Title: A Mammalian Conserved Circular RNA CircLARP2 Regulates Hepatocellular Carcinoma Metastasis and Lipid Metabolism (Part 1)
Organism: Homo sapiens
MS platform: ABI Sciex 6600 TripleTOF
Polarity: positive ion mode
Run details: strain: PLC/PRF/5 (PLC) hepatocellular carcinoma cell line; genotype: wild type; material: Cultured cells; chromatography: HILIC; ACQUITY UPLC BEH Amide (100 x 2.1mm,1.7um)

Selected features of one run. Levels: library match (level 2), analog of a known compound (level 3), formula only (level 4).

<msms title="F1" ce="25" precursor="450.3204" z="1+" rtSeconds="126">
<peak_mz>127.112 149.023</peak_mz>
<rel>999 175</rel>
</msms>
Composition C26H44NO5+; not identified further. (p = 0.99).
Fragment ions: 127.112: C8H15O+ | 149.023: C8H5O3+

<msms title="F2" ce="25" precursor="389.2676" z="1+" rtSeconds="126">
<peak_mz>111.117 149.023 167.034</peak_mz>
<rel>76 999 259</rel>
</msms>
Composition C24H37O4+; not identified further. Likely class: Benzene and substituted derivatives. (p = 0.99).
Possible structures for C24H36O4 [M+H]+ (probability): 2-O-(2-cyclohexylethyl) 1-O-octyl benzene-1,2-dicarboxylate, CCCCCCCCOC(=O)c1ccccc1C(=O)OCCC1CCCCC1 (8%) | 2-O-(2-ethylcyclohexyl) 1-O-octyl benzene-1,2-dicarboxylate, CCCCCCCCOC(=O)c1ccccc1C(=O)OC1CCCCC1CC (6%) | CCCCC(CC)COC(=O)c1ccccc1C(=O)OCCC1CCCCC1 (6%) | other (80%)
Fragment ions: 111.117: C8H15+ | 149.023: C8H5O3+ | 167.034: C8H7O4+

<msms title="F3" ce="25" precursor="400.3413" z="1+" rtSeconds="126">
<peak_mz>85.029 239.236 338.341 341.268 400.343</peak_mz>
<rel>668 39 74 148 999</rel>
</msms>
Level 3: CAR 16:0 | C23H45NO4 | [M+H]+. The spectrum gives chain length, not branching or attachment site.
Fragment ions: 85.029: C4H5O2+ | 239.236: C16H31O+ | 341.268: C20H37O4+ | 400.343: C23H46NO4+ (precursor)

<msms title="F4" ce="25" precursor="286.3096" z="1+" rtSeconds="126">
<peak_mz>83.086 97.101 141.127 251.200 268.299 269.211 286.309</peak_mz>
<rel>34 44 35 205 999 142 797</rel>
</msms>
C18H40NO+; most likely C18H39NO as [M+H]+. No structure assigned. (p = 0.96).
Fragment ions: 97.101: C7H13+ | 268.299: C18H38N+ | 286.309: C18H40NO+ (precursor)

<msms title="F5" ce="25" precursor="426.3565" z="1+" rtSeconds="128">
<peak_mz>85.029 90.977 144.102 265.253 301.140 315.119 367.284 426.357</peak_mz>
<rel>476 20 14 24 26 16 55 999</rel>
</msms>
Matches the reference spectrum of CAR 18:1: C25H47NO4, ion [M+H]+. The chain is known only by its carbons and double bonds. Class: acylcarnitine.
Fragment ions: 85.029: C4H5O2+ | 144.102: C7H14NO2+ | 265.253: C18H33O+ | 367.284: C22H39O4+ | 426.357: C25H48NO4+ (precursor)

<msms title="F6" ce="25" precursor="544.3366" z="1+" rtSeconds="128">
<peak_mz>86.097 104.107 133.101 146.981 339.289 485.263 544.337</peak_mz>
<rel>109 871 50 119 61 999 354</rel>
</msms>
LPC 18:1, C26H52NO7P, [M+Na]+ (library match).
Fragment ions: 86.097: C5H12N+ | 104.107: C5H14NO+ | 146.981: C2H5NaO4P+ | 339.289: C21H39O3+ | 485.263: C23H43NaO7P+ | 544.337: C26H52NNaO7P+ (precursor)

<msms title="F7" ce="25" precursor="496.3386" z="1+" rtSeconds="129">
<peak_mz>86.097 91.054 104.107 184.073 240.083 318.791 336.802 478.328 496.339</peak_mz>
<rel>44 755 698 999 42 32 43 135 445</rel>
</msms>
LPC 16:0, C24H50NO7P, [M+H]+; lysophosphatidylcholine by its class-specific fragments.
Fragment ions: 86.097: C5H12N+ | 91.054: C7H7+ | 104.107: C5H14NO+ | 184.073: C5H15NO4P+ | 478.328: C24H49NO6P+ | 496.339: C24H51NO7P+ (precursor)

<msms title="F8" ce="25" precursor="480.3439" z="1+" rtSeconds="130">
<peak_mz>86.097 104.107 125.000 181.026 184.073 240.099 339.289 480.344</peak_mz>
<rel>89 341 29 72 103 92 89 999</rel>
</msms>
C24H51NO6P+; most likely C24H50NO6P as [M+H]+. No structure assigned. (p = 0.96).
Fragment ions: 86.097: C5H12N+ | 104.107: C5H14NO+ | 125.000: C2H6O4P+ | 181.026: C5H10O5P+ | 184.073: C5H15NO4P+ | 240.099: C8H19NO5P+ | 339.289: C21H39O3+ | 480.344: C24H51NO6P+ (precursor)

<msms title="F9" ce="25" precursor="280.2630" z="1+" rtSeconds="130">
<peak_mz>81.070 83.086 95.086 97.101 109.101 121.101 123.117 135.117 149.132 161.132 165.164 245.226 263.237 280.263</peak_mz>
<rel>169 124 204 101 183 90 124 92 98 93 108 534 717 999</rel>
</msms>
Composition C18H34NO+; not identified further. (p = 1.00).
Fragment ions: 81.070: C6H9+ | 83.086: C6H11+ | 95.086: C7H11+ | 97.101: C7H13+ | 109.101: C8H13+ | 121.101: C9H13+ | 123.117: C9H15+ | 135.117: C10H15+ | 149.132: C11H17+ | 165.164: C12H21+ | 245.226: C18H29+ | 263.237: C18H31O+ | 280.263: C18H34NO+ (precursor)

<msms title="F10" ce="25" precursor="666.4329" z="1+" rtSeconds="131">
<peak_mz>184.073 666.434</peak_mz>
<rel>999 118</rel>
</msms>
Composition C33H65NO10P+; not identified further. Likely class: Glycerophospholipids. (p = 0.95).
Fragment ions: 184.073: C5H15NO4P+ | 666.434: C33H65NO10P+ (precursor)

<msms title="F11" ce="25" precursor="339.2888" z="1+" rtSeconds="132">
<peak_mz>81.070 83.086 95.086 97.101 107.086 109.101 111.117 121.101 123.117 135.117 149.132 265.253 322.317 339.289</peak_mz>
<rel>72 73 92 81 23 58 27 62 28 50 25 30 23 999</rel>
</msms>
Composition C21H39O3+; not identified further. Likely class: Glycerolipids. (p = 1.00).
Fragment ions: 81.070: C6H9+ | 83.086: C6H11+ | 95.086: C7H11+ | 97.101: C7H13+ | 107.086: C8H11+ | 109.101: C8H13+ | 111.117: C8H15+ | 121.101: C9H13+ | 123.117: C9H15+ | 135.117: C10H15+ | 149.132: C11H17+ | 265.253: C18H33O+ | 339.289: C21H39O3+ (precursor)

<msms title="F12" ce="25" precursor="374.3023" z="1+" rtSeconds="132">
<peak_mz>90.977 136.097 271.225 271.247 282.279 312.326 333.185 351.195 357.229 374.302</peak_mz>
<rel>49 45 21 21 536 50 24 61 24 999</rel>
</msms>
Composition C22H41NNaO2+; not identified further. This ion alone may not settle the call. (p = 0.97).
Fragment ions: 282.279: C18H36NO+ | 374.302: C22H41NNaO2+ (precursor)
